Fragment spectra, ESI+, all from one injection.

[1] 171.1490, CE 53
• (55.0545 m/z, 361) = C4H7+
• (70.0652 m/z, 96) = C4H8N+
• (72.0445 m/z, 999) = C3H6NO+ (C6H13N lost)
• (83.0856 m/z, 208) = C6H11+ (C3H8N2O lost)
• (84.0447 m/z, 133) = C4H6NO+ (C5H13N lost)
• (88.8985 m/z, 112)
• (89.0711 m/z, 539) = C3H9N2O+ (C6H10 lost)
• (110.0976 m/z, 100)
• (130.1588 m/z, 170)
• (171.1492 m/z, 634) = C9H19N2O+ (precursor)
Interpretation: C9H19N2O+; most likely C9H18N2O as [M+H]+. No structure assigned. RT = 1112 s.
Candidates for C9H18N2O [M+H]+, with the chance of each: 3-Cyclohexyl-1,1-dimethylurea, CN(C)C(=O)NC1CCCCC1, p=0.27; not listed, p=0.73

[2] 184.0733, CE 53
• (58.0653 m/z, 105) = C3H8N+ dimethyliminium
• (60.0811 m/z, 112) = C3H10N+ protonated trimethylamine
• (71.0730 m/z, 332)
• (84.0560 m/z, 60)
• (86.0964 m/z, 582) = C5H12N+ (H3PO4 lost)
• (98.9842 m/z, 523) = H4O4P+ (C5H11N lost)
• (124.9996 m/z, 457) = C2H6O4P+ (C3H9N lost)
• (178.1265 m/z, 67)
• (184.0735 m/z, 999) = C5H15NO4P+ (precursor)
Interpretation: C5H15NO4P, seen as [M]+; assigned to Phosphocholine, C[N+](C)(C)CCOP(=O)([O-])O. RT = 1115 s.
Candidates for C5H14NO4P [M]+, with the chance of each: Phosphocholine, C[N+](C)(C)CCOP(=O)([O-])O, p=0.94; not listed, p=0.06

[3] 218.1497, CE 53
• (56.0499 m/z, 138) = C3H6N+
• (84.0809 m/z, 999) = C5H10N+
• (86.0963 m/z, 47) = C5H12N+
• (92.0012 m/z, 48)
• (94.8996 m/z, 63)
• (129.1026 m/z, 69) = C6H13N2O+ (C3H7NO2 lost)
• (218.1506 m/z, 151) = C9H20N3O3+ (precursor)
Interpretation: The ion is C9H20N3O3+. Likely class: Carboxylic acids and derivatives. RT = 1124 s

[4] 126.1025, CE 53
• (67.0417 m/z, 78)
• (68.0496 m/z, 244) = C4H6N+ (C2H6N2 lost)
• (76.0476 m/z, 63)
• (82.0651 m/z, 70) = C5H8N+ (CH4N2 lost)
• (92.0014 m/z, 70)
• (97.0762 m/z, 92) = C5H9N2+ (CH3N lost)
• (109.0763 m/z, 999) = C6H9N2+ (NH3 lost)
• (126.1026 m/z, 336) = C6H12N3+ (precursor)
Interpretation: C6H12N3+; most likely C6H11N3 as [M+H]+. No structure assigned. Likely class: Organonitrogen compounds. RT = 1144 s

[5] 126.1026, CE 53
• (68.0498 m/z, 180) = C4H6N+ (C2H6N2 lost)
• (82.0652 m/z, 58) = C5H8N+ (CH4N2 lost)
• (109.0761 m/z, 999) = C6H9N2+ (NH3 lost)
• (126.1028 m/z, 267) = C6H12N3+ (precursor)
Interpretation: C6H12N3+; most likely C6H11N3 as [M+H]+. No structure assigned. Likely class: Organonitrogen compounds. RT = 1166 s

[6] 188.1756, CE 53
• (55.0544 m/z, 194) = C4H7+
• (58.0655 m/z, 387) = C3H8N+
• (64.9274 m/z, 515)
• (72.0808 m/z, 529) = C4H10N+
• (84.0808 m/z, 583) = C5H10N+
• (86.0965 m/z, 166)
• (112.1124 m/z, 192) = C7H14N+ (C2H8N2O lost)
• (114.0914 m/z, 639) = C6H12NO+ (C3H10N2 lost)
• (123.9642 m/z, 241)
• (171.1495 m/z, 627) = C9H19N2O+ (NH3 lost)
• (188.1758 m/z, 999) = C9H22N3O+ (precursor)
Interpretation: Tentative: N8-Acetylspermidine (C9H21N3O, [M+H]+), CC(O)=NCCCCNCCCN, or a close isomer. (Organic acids and derivatives > Carboximidic acids and derivatives). RT = 1199 s

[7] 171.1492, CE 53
• (55.0546 m/z, 297) = C4H7+
• (72.0445 m/z, 999) = C3H6NO+ (C6H13N lost)
• (79.9529 m/z, 90)
• (80.0910 m/z, 109)
• (88.0393 m/z, 124)
• (89.0709 m/z, 509) = C3H9N2O+ (C6H10 lost)
• (93.0942 m/z, 95)
• (94.0985 m/z, 108)
• (130.1587 m/z, 146)
• (171.1494 m/z, 607) = C9H19N2O+ (precursor)
Interpretation: C9H19N2O+; most likely C9H18N2O as [M+H]+. No structure assigned. RT = 1202 s.
Candidates for C9H18N2O [M+H]+, with the chance of each: 3-Cyclohexyl-1,1-dimethylurea, CN(C)C(=O)NC1CCCCC1, p=0.29; N,N,4,4,6-pentamethyl-5,6-dihydro-1,3-oxazin-2-amine, CC1CC(C)(C)N=C(N(C)C)O1, p=0.04; not listed, p=0.67

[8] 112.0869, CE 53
• (68.0497 m/z, 184) = C4H6N+ (CH4N2 lost)
• (83.0606 m/z, 95) = C4H7N2+ (CH3N lost)
• (95.0605 m/z, 999) = C5H7N2+ (NH3 lost)
• (112.0870 m/z, 305) = C5H10N3+ (precursor)
Interpretation: Neutral formula C5H9N3 ([M+H]+); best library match Histamine, SMILES NCCc1c[nH]cn1. Belongs to Organonitrogen compounds. RT = 1214 s

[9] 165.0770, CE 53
• (58.0595 m/z, 42)
• (77.0913 m/z, 69)
• (81.0447 m/z, 47) = C4H5N2+ (C3H4N2O lost)
• (108.0563 m/z, 69) = C5H6N3+ (C2H3NO lost)
• (124.0505 m/z, 88) = C5H6N3O+ (C2H3N lost)
• (165.0774 m/z, 999) = C7H9N4O+ (precursor)
Interpretation: The ion is C7H9N4O+. RT = 1298 s

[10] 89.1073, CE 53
• (72.0809 m/z, 999) = C4H10N+ (NH3 lost)
Interpretation: C4H12N2, seen as [M+H]+; assigned to Putrescine, NCCCCN. Likely class: Organonitrogen compounds. RT = 1320 s.
Candidates for C4H12N2 [M+H]+, with the chance of each: Putrescine, NCCCCN, p=0.91; not listed, p=0.09

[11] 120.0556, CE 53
• (52.0186 m/z, 999) = C3H2N+ (C3H4N2 lost)
• (56.0497 m/z, 408)
• (74.0600 m/z, 502)
• (79.0290 m/z, 565) = C4H3N2+ (C2H3N lost)
• (80.0609 m/z, 156)
• (90.0094 m/z, 177) = C4N3+ (C2H6 lost)
• (92.0022 m/z, 251)
Interpretation: The ion is C6H6N3+. RT = 1602 s

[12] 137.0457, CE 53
• (55.0294 m/z, 82) = C2H3N2+ (C3H2N2O lost)
• (63.0620 m/z, 43)
• (66.9710 m/z, 50)
• (86.9613 m/z, 54)
• (92.0001 m/z, 109) = C4N2O+•
• (92.0054 m/z, 129)
• (94.0399 m/z, 125) = C4H4N3+ (HNCO lost)
• (96.0442 m/z, 59)
• (110.0352 m/z, 174) = C4H4N3O+ (HCN lost)
• (119.0354 m/z, 127) = C5H3N4+ (H2O lost)
• (137.0459 m/z, 999) = C5H5N4O+ (precursor)
Interpretation: C5H5N4O+; most likely C5H4N4O as [M+H]+. No structure assigned. RT = 1749 s.
Candidates for C5H4N4O [M+H]+, with the chance of each: Allopurinol, Oc1ncnc2n[nH]cc12, p=0.26; Hypoxanthine, Oc1ncnc2nc[nH]c12, p=0.25; 2-Hydroxypurine, O=c1ncc2[nH]cnc2[nH]1, p=0.06; not listed, p=0.43

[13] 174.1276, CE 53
• (67.9949 m/z, 204)
• (86.0964 m/z, 530) = C5H12N+ (C7H4 lost)
• (87.1000 m/z, 476)
• (91.0546 m/z, 249) = C7H7+ (C5H9N lost)
• (92.0042 m/z, 378)
• (117.0572 m/z, 240) = C8H7N+•
• (132.0807 m/z, 404) = C9H10N+ (C3H6 lost)
• (133.1064 m/z, 346)
• (174.1280 m/z, 999) = C12H16N+ (precursor)
Interpretation: The ion is C12H16N+. RT = 1852 s

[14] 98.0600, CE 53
• (50.9982 m/z, 32)
• (57.0448 m/z, 29)
• (70.0652 m/z, 81) = C4H8N+ (CO lost)
• (98.0602 m/z, 999) = C5H8NO+ (precursor)
Interpretation: The ion is C5H8NO+. RT = 1910 s.
Candidates, with the chance of each: Proline, O=C(O)C1CCCN1 as [M+H-H2O]+, p=0.11; 5-methyl-2,3-dihydropyrrol-4-one, CC1=NCCC1=O as [M+H]+, p=0.03; not listed, p=0.86

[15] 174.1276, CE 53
• (58.0292 m/z, 133)
• (86.0968 m/z, 310) = C5H12N+ (C7H4 lost)
• (87.1000 m/z, 207)
• (91.0544 m/z, 321) = C7H7+ (C5H9N lost)
• (92.0012 m/z, 209)
• (132.0810 m/z, 279) = C9H10N+ (C3H6 lost)
• (144.0808 m/z, 299) = C10H10N+ (C2H6 lost)
• (174.1277 m/z, 999) = C12H16N+ (precursor)
Interpretation: The ion is C12H16N+. RT = 1933 s

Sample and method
Source: Mus musculus
MS platform: Thermo Q Exactive Orbitrap
Study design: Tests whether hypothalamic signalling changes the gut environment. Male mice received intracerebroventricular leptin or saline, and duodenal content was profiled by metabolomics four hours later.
This injection: treatment: intracerebroventricular leptin; material: duodenum intestinal content; dose: 3 µg per mouse; time: 4 h after injection; treatment group: Leptin
Study: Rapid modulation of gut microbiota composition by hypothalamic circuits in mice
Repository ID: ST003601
